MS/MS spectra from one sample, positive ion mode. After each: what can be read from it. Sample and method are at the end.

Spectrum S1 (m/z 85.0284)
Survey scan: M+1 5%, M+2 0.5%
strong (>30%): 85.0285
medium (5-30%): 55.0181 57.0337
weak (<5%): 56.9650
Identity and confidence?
The ion is C4H5O2+. Eluted at 1.9 min. Energy setting: 60.
Peak formulas, by exact mass: 55.0181 = C3H3O+ loss of CH2O | 57.0337 = C3H5O+ loss of CO | 85.0285 = C4H5O2+ (precursor)

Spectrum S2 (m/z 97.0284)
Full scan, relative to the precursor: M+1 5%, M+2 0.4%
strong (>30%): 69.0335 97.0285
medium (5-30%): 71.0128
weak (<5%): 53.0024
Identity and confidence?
The ion is C5H5O2+. Eluted at 2.1 min. Energy setting: 60.
Peak formulas, by exact mass: 53.0024 = C3HO+ loss of C2H4O | 69.0335 = C4H5O+ loss of CO | 71.0128 = C3H3O2+ loss of C2H2 | 97.0285 = C5H5O2+ (precursor)

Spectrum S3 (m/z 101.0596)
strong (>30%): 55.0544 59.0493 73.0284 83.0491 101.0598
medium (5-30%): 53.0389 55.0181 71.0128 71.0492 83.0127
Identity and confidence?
C5H9O2+; most likely C5H8O2 as [M+H]+. No structure assigned. Eluted at 2.0 min. Energy setting: 60.
Peak formulas, by exact mass: 53.0389 = C4H5+ loss of CH4O2 | 55.0181 = C3H3O+ loss of C2H6O | 55.0544 = C4H7+ loss of CH2O2 | 59.0493 = C3H7O+ loss of C2H2O | 71.0128 = C3H3O2+ loss of C2H6 | 71.0492 = C4H7O+ loss of CH2O | 73.0284 = C3H5O2+ loss of C2H4 | 83.0491 = C5H7O+ loss of H2O | 101.0598 = C5H9O2+ (precursor)

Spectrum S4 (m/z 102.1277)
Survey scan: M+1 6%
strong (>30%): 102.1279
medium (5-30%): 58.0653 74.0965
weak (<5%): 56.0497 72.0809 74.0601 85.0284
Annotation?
The ion is C6H16N+. Eluted at 1.9 min. Energy setting: 60.
Peak formulas, by exact mass: 58.0653 = C3H8N+ loss of C3H8 | 72.0809 = C4H10N+ loss of C2H6 | 74.0965 = C4H12N+ loss of C2H4 | 102.1279 = C6H16N+ (precursor)

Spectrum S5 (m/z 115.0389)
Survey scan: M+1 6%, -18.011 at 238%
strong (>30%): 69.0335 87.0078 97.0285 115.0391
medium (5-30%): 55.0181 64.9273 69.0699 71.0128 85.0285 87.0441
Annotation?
C5H7O3+; most likely C5H6O3 as [M+H]+. No structure assigned. Eluted at 2.2 min. Energy setting: 60.
Structure candidates for C5H6O3 [M+H]+, most likely first: CC1=C(O)C(=O)CO1 (0.20) | 3,4-dihydrodioxepin-5-one, O=C1C=COOCC1 (0.10) | 2H-pyran-4,5-diol, OC1=CCOC=C1O (0.05) | 2,7-dioxabicyclo[4.1.0]heptan-5-one, O=C1CCOC2OC12 (0.05) | other (0.60)
Peak formulas, by exact mass: 55.0181 = C3H3O+ loss of C2H4O2 | 69.0335 = C4H5O+ loss of CH2O2 | 71.0128 = C3H3O2+ loss of C2H4O | 85.0285 = C4H5O2+ loss of CH2O | 87.0078 = C3H3O3+ loss of C2H4 | 87.0441 = C4H7O2+ loss of CO | 97.0285 = C5H5O2+ loss of H2O | 115.0391 = C5H7O3+ (precursor)

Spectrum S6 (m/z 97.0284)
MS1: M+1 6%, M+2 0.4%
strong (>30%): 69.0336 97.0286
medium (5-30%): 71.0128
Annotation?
The ion is C5H5O2+. Eluted at 2.0 min. Energy setting: 60.
Peak formulas, by exact mass: 69.0336 = C4H5O+ loss of CO | 71.0128 = C3H3O2+ loss of C2H2 | 97.0286 = C5H5O2+ (precursor)

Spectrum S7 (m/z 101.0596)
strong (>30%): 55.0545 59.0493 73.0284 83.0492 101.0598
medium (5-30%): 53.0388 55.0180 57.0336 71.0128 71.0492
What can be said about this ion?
C5H9O2+; most likely C5H8O2 as [M+H]+. No structure assigned. Likely class: Lactones. Eluted at 2.1 min. Energy setting: 60.
Structure candidates for C5H8O2 [M+H]+, most likely first: 5-valerolactone, O=C1CCCCO1 (0.41) | pent-2-enoic acid, CCC=CC(=O)O (0.09) | 4-ethyloxetan-2-one, CCC1CC(=O)O1 (0.05) | other (0.45)
Peak formulas, by exact mass: 53.0388 = C4H5+ loss of CH4O2 | 55.0180 = C3H3O+ loss of C2H6O | 55.0545 = C4H7+ loss of CH2O2 | 57.0336 = C3H5O+ loss of C2H4O | 59.0493 = C3H7O+ loss of C2H2O | 71.0128 = C3H3O2+ loss of C2H6 | 71.0492 = C4H7O+ loss of CH2O | 73.0284 = C3H5O2+ loss of C2H4 | 83.0492 = C5H7O+ loss of H2O | 101.0598 = C5H9O2+ (precursor)

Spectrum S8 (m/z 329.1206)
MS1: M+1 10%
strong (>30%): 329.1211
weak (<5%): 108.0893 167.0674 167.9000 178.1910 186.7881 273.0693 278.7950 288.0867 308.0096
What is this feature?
No confident match or formula. Eluted at 1.9 min. Energy setting: 60.

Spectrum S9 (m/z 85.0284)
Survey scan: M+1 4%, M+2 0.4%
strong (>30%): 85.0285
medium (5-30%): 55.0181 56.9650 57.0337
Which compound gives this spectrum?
The ion is C4H5O2+. Possibly formed in the source. Eluted at 2.1 min. Energy setting: 60.
Peak formulas, by exact mass: 55.0181 = C3H3O+ loss of CH2O | 57.0337 = C3H5O+ loss of CO | 85.0285 = C4H5O2+ (precursor)

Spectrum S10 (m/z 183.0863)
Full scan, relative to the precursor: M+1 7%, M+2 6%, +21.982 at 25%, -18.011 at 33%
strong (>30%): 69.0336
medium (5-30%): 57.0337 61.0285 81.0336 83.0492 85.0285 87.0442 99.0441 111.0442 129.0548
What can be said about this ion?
C6H14O6, [M+H]+: Mannitol or an isomer (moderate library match). OCC(O)C(O)C(O)C(O)CO. Eluted at 2.0 min. Energy setting: 60.
Peak formulas, by exact mass: 57.0337 = C3H5O+ loss of C3H10O5 | 61.0285 = C2H5O2+ loss of C4H10O4 | 69.0336 = C4H5O+ loss of C2H10O5 | 81.0336 = C5H5O+ loss of CH10O5 | 83.0492 = C5H7O+ loss of CH8O5 | 85.0285 = C4H5O2+ loss of C2H10O4 | 87.0442 = C4H7O2+ loss of C2H8O4 | 99.0441 = C5H7O2+ loss of CH8O4 | 111.0442 = C6H7O2+ loss of H8O4 | 129.0548 = C6H9O3+ loss of 3 H2O

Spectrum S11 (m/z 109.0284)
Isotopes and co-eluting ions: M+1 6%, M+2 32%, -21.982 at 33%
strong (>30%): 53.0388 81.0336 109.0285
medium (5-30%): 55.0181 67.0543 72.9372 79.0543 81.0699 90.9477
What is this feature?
The ion is C6H5O2+. Eluted at 2.1 min. Energy setting: 60.
Structure candidates, most likely first: 1,4-benzoquinone, O=C1C=CC(=O)C=C1 as [M+H]+ (0.27) | 5-Hydroxymethyl-2-furancarboxaldehyde, O=Cc1ccc(CO)o1 as [M+H-H2O]+ (0.10) | 1,2-Benzoquinone, O=C1C=CC=CC1=O as [M+H]+ (0.06) | other (0.57)
Peak formulas, by exact mass: 53.0388 = C4H5+ loss of C2O2 | 55.0181 = C3H3O+ loss of C3H2O | 81.0336 = C5H5O+ loss of CO | 109.0285 = C6H5O2+ (precursor)

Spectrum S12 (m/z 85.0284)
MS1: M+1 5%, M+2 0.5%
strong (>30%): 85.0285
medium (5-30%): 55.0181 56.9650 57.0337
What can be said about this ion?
The ion is C4H5O2+. Possibly formed in the source. Eluted at 2.2 min. Energy setting: 60.
Peak formulas, by exact mass: 55.0181 = C3H3O+ loss of CH2O | 57.0337 = C3H5O+ loss of CO | 85.0285 = C4H5O2+ (precursor)

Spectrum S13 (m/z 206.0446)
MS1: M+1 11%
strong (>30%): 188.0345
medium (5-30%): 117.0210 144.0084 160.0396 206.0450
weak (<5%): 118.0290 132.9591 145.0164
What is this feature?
C10H8NO4+; most likely C10H7NO4 as [M+H]+. No structure assigned. Eluted at 1.9 min. Energy setting: 60.
Peak formulas, by exact mass: 118.0290 = C7H4NO+ loss of C3H4O3 | 160.0396 = C9H6NO2+ loss of CH2O2 | 188.0345 = C10H6NO3+ loss of H2O | 206.0450 = C10H8NO4+ (precursor)

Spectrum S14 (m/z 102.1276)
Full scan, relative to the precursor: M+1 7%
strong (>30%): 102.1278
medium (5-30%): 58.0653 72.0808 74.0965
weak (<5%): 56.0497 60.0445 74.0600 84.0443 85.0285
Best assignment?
C6H16N+; most likely C6H15N as [M+H]+. No structure assigned. Eluted at 2.1 min. Energy setting: 60.
Structure candidates for C6H15N [M+H]+, most likely first: Triethylamine, CCN(CC)CC (0.45) | other (0.55)
Peak formulas, by exact mass: 58.0653 = C3H8N+ loss of C3H8 | 72.0808 = C4H10N+ loss of C2H6 | 74.0965 = C4H12N+ loss of C2H4 | 102.1278 = C6H16N+ (precursor)

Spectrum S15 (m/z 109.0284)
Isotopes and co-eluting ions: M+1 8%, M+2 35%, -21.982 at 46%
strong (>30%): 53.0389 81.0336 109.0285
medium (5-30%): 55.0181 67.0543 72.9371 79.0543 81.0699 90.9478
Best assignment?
The ion is C6H5O2+. Eluted at 2.0 min. Energy setting: 60.
Structure candidates, most likely first: 1,4-benzoquinone, O=C1C=CC(=O)C=C1 as [M+H]+ (0.27) | 5-Hydroxymethyl-2-furancarboxaldehyde, O=Cc1ccc(CO)o1 as [M+H-H2O]+ (0.10) | 1,2-Benzoquinone, O=C1C=CC=CC1=O as [M+H]+ (0.06) | other (0.57)
Peak formulas, by exact mass: 53.0389 = C4H5+ loss of C2O2 | 55.0181 = C3H3O+ loss of C3H2O | 81.0336 = C5H5O+ loss of CO | 109.0285 = C6H5O2+ (precursor)

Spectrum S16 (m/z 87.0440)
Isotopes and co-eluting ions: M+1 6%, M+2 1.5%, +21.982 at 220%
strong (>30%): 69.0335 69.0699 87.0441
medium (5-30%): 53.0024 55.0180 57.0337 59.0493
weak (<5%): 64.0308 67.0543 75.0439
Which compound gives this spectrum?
C4H7O2+; most likely C4H6O2 as [M+H]+. No structure assigned. Eluted at 2.1 min. Energy setting: 60.
Structure candidates for C4H6O2 [M+H]+, most likely first: 1,4-Butynediol, OCC#CCO (0.05) | O=C1CCOC1 (0.03) | CC(=O)C(C)=O (0.03) | other (0.89)
Peak formulas, by exact mass: 53.0024 = C3HO+ loss of CH6O | 55.0180 = C3H3O+ loss of CH4O | 57.0337 = C3H5O+ loss of CH2O | 59.0493 = C3H7O+ loss of CO | 69.0335 = C4H5O+ loss of H2O | 87.0441 = C4H7O2+ (precursor)

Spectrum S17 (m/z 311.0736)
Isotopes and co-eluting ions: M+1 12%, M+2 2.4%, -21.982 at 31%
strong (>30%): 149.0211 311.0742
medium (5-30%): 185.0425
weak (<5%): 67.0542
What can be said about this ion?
The ion is C12H16NaO8+. Eluted at 2.1 min. Energy setting: 60.
Structure candidates for C12H16O8 [M+Na]+, most likely first: Glucosylisomaltol, CC(=O)c1occc1OC1OC(CO)C(O)C(O)C1O (0.07) | Cc1occc(=O)c1OC1OC(CO)C(O)C(O)C1O (0.07) | other (0.86)
Peak formulas, by exact mass: 67.0542 = C5H7+ | 149.0211 = C6H6NaO3+ loss of C6H10O5 | 185.0425 = C6H10NaO5+ loss of C6H6O3 | 311.0742 = C12H16NaO8+ (precursor)

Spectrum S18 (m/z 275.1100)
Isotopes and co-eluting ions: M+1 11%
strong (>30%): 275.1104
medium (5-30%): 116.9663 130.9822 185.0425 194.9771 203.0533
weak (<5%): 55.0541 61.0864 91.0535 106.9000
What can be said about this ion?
Unknown. Eluted at 1.9 min. Energy setting: 60.

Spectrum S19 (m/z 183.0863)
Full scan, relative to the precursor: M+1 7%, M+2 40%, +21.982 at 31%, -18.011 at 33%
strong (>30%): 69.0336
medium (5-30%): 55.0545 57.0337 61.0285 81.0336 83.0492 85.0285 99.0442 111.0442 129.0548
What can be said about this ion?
Level 3: C6H14O6 | [M+H]+ | Mannitol or isomer | OCC(O)C(O)C(O)C(O)CO. Eluted at 2.1 min. Energy setting: 60.
Peak formulas, by exact mass: 55.0545 = C4H7+ loss of C2H8O6 | 57.0337 = C3H5O+ loss of C3H10O5 | 61.0285 = C2H5O2+ loss of C4H10O4 | 69.0336 = C4H5O+ loss of C2H10O5 | 81.0336 = C5H5O+ loss of CH10O5 | 83.0492 = C5H7O+ loss of CH8O5 | 85.0285 = C4H5O2+ loss of C2H10O4 | 99.0442 = C5H7O2+ loss of CH8O4 | 111.0442 = C6H7O2+ loss of H8O4 | 129.0548 = C6H9O3+ loss of 3 H2O

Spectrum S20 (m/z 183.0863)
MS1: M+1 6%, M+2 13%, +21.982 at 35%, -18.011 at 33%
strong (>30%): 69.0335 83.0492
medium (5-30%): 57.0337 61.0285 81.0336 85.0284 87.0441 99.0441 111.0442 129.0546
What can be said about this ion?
Tentative: Mannitol (C6H14O6, [M+H]+), OCC(O)C(O)C(O)C(O)CO, or a close isomer. Eluted at 2.3 min. Energy setting: 60.
Peak formulas, by exact mass: 57.0337 = C3H5O+ loss of C3H10O5 | 61.0285 = C2H5O2+ loss of C4H10O4 | 69.0335 = C4H5O+ loss of C2H10O5 | 81.0336 = C5H5O+ loss of CH10O5 | 83.0492 = C5H7O+ loss of CH8O5 | 85.0284 = C4H5O2+ loss of C2H10O4 | 87.0441 = C4H7O2+ loss of C2H8O4 | 99.0441 = C5H7O2+ loss of CH8O4 | 111.0442 = C6H7O2+ loss of H8O4 | 129.0546 = C6H9O3+ loss of 3 H2O

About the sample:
Organism: Cormus domestica
Instrument: Thermo Q Exactive Orbitrap
Time: T2 (ripening stage 2)
Material: fruit
Extract: ethanol:water 4:1
Method: positive mode, data-dependent top5 MS2
This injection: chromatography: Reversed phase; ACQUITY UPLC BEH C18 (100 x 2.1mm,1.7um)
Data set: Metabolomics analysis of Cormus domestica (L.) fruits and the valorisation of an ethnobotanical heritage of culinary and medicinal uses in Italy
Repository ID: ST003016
